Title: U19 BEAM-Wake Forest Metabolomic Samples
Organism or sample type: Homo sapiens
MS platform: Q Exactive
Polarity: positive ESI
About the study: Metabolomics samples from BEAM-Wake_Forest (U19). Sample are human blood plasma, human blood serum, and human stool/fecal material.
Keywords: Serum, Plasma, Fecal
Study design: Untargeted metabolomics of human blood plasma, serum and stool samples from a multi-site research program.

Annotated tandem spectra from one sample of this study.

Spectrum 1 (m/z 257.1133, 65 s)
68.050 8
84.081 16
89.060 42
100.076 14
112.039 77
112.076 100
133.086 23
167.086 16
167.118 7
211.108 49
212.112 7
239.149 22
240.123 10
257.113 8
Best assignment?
Ion C11H17N2O5+, likely [M+H]+ of C11H16N2O5; structure open.
Peak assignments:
- 68.050: C4H6N+
- 84.081: C5H10N+
- 89.060: C4H9O2+
- 100.076: C5H10NO+
- 112.039: C5H6NO2+
- 112.076: C6H10NO+
- 133.086: C6H13O3+
- 167.118: C9H15N2O+ (loss of C2H2O4)
- 211.108: C10H15N2O3+ (loss of CH2O2)
- 257.113: C11H17N2O5+ precursor

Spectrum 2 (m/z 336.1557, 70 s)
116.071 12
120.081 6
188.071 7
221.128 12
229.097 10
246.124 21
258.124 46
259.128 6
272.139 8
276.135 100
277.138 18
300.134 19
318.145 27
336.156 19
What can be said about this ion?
Ion C16H22N3O5+, likely [M+H]+ of C16H21N3O5; structure open.
Peak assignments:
- 116.071: C5H10NO2+
- 120.081: C8H10N+
- 188.071: C11H10NO2+
- 221.128: C12H17N2O2+
- 229.097: C13H13N2O2+
- 246.124: C13H16N3O2+ (loss of C3H6O3)
- 258.124: C14H16N3O2+ (loss of C2H6O3)
- 272.139: C15H18N3O2+ (loss of CH2O2 + H2O)
- 276.135: C14H18N3O3+ (loss of C2H4O2)
- 300.134: C16H18N3O3+ (loss of 2 H2O)
- 318.145: C16H20N3O4+ (loss of H2O)
- 336.156: C16H22N3O5+ precursor

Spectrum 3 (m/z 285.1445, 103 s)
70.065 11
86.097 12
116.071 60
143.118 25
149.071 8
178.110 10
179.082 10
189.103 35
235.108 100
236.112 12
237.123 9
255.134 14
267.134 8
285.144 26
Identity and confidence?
Ion C13H21N2O5+, likely [M+H]+ of C13H20N2O5; structure open.
Peak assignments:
- 70.065: C4H8N+
- 86.097: C5H12N+
- 116.071: C5H10NO2+
- 143.118: C7H15N2O+
- 149.071: C8H9N2O+
- 178.110: C10H14N2O+•
- 179.082: C9H11N2O2+
- 189.103: C11H13N2O+ (loss of C2H8O4)
- 235.108: C12H15N2O3+ (loss of CH6O2)
- 237.123: C12H17N2O3+ (loss of CH4O2)
- 255.134: C12H19N2O4+ (loss of CH2O)
- 267.134: C13H19N2O4+ (loss of H2O)
- 285.144: C13H21N2O5+ precursor

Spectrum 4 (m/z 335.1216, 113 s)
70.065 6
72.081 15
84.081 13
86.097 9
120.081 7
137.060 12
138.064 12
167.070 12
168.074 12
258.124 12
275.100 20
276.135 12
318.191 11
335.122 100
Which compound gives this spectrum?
Composition C14H20N2NaO6+; not identified further. This ion alone may not settle the call.
Peak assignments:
- 70.065: C4H8N+
- 72.081: C4H10N+
- 84.081: C5H10N+
- 86.097: C5H12N+
- 120.081: C8H10N+
- 137.060: C8H9O2+
- 167.070: C9H11O3+
- 275.100: C12H16N2NaO4+ (loss of C2H4O2)
- 335.122: C14H20N2NaO6+ precursor

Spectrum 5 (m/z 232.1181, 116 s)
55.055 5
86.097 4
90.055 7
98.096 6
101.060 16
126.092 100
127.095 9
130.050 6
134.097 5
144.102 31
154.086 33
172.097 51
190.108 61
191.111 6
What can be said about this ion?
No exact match. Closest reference: a known compound, CC(=O)OC(C)C(NC(C)C(=O)O)C(=O)O ([M+H]+ 234.0972), shifted by -1.9793 (+CH2 -O). So [M+H]+ of C10H17NO5. The formula is firmer than the structure.
Peak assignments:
- 98.096: C6H12N+
- 126.092: C7H12NO+
- 130.050: C5H8NO3+
- 144.102: C7H14NO2+ (loss of C3H4O3)
- 154.086: C8H12NO2+ (loss of C2H6O3)
- 172.097: C8H14NO3+ (loss of C2H4O2)
- 190.108: C8H16NO4+ (loss of C2H2O)

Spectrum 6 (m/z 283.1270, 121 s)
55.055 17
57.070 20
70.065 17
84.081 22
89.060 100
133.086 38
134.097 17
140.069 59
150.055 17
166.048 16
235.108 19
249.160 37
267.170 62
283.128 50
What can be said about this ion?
Ion C11H20N2NaO5+, likely [M+Na]+ of C11H20N2O5; structure open. This ion alone may not settle the call.
Peak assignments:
- 55.055: C4H7+
- 57.070: C4H9+
- 70.065: C4H8N+
- 84.081: C5H10N+
- 89.060: C4H9O2+
- 133.086: C6H13O3+
- 134.097: C9H12N+
- 140.069: C5H11NNaO2+
- 150.055: C8H8NO2+
- 166.048: C6H9NNaO3+
- 283.128: C11H20N2NaO5+ precursor

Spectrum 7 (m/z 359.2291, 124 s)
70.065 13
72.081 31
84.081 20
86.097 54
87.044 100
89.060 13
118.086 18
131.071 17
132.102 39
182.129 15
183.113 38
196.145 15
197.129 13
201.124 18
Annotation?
Ion C16H31N4O5+, likely [M+H]+ of C16H30N4O5; structure open.
Peak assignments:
- 70.065: C4H8N+
- 72.081: C4H10N+
- 84.081: C5H10N+
- 86.097: C5H12N+
- 87.044: C4H7O2+
- 89.060: C4H9O2+
- 118.086: C5H12NO2+
- 131.071: C6H11O3+
- 132.102: C6H14NO2+
- 182.129: C9H16N3O+
- 183.113: C9H15N2O2+
- 196.145: C10H18N3O+
- 197.129: C10H17N2O2+
- 201.124: C9H17N2O3+

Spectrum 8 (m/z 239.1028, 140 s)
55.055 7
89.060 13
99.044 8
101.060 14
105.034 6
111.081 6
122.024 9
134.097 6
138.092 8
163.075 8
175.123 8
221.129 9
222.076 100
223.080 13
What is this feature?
Composition C11H15N2O4+; not identified further.
Peak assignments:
- 55.055: C4H7+
- 89.060: C4H9O2+
- 99.044: C5H7O2+
- 101.060: C5H9O2+
- 105.034: C7H5O+
- 111.081: C7H11O+
- 122.024: C6H4NO2+
- 134.097: C9H12N+
- 138.092: C8H12NO+
- 163.075: C10H11O2+ (loss of CH4N2O2)
- 222.076: C11H12NO4+ (loss of NH3)

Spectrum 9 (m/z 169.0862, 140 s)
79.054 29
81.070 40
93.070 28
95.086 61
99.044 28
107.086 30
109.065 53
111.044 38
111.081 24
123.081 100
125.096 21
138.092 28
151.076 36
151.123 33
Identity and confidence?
No annotation.

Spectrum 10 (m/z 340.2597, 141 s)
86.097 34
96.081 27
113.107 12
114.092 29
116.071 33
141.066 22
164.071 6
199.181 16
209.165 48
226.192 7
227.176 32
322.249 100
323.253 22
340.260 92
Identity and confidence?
Tentative composition C18H34N3O3+.
Ranked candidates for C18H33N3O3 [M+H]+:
- O=C1CCCCCNC(=O)CCCCCNC(=O)CCCCCN1, p=0.38
- something else, p=0.62
Peak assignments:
- 86.097: C5H12N+
- 96.081: C6H10N+
- 113.107: C6H13N2+
- 114.092: C6H12NO+
- 116.071: C5H10NO2+
- 141.066: C6H9N2O2+
- 164.071: C9H10NO2+
- 199.181: C11H23N2O+
- 209.165: C12H21N2O+
- 226.192: C12H24N3O+
- 227.176: C12H23N2O2+
- 322.249: C18H32N3O2+ (loss of H2O)
- 340.260: C18H34N3O3+ precursor

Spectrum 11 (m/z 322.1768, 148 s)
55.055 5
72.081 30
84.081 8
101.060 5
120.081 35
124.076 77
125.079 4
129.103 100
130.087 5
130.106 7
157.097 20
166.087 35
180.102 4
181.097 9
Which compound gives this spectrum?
Ion C16H24N3O4+, likely [M+H]+ of C16H23N3O4; structure open.
Peak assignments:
- 55.055: C4H7+
- 72.081: C4H10N+
- 84.081: C5H10N+
- 101.060: C5H9O2+
- 120.081: C8H10N+
- 124.076: C7H10NO+
- 129.103: C6H13N2O+
- 130.087: C6H12NO2+
- 157.097: C7H13N2O2+
- 166.087: C9H12NO2+
- 181.097: C9H13N2O2+

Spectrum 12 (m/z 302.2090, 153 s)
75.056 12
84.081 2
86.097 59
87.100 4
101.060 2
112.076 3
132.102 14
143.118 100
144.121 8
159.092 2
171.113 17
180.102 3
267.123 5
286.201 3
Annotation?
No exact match. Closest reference: ValylIsoleucine, CCC(C)C(NC(=O)C(N)C(C)C)C(=O)O ([M+H]+ 231.1703), shifted by +71.0371 (+C3H5NO). Likely C14H27N3O4, observed as [M+H]+. The formula is firmer than the structure.
Peak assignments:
- 84.081: C5H10N+
- 86.097: C5H12N+
- 132.102: C6H14NO2+
- 143.118: C7H15N2O+
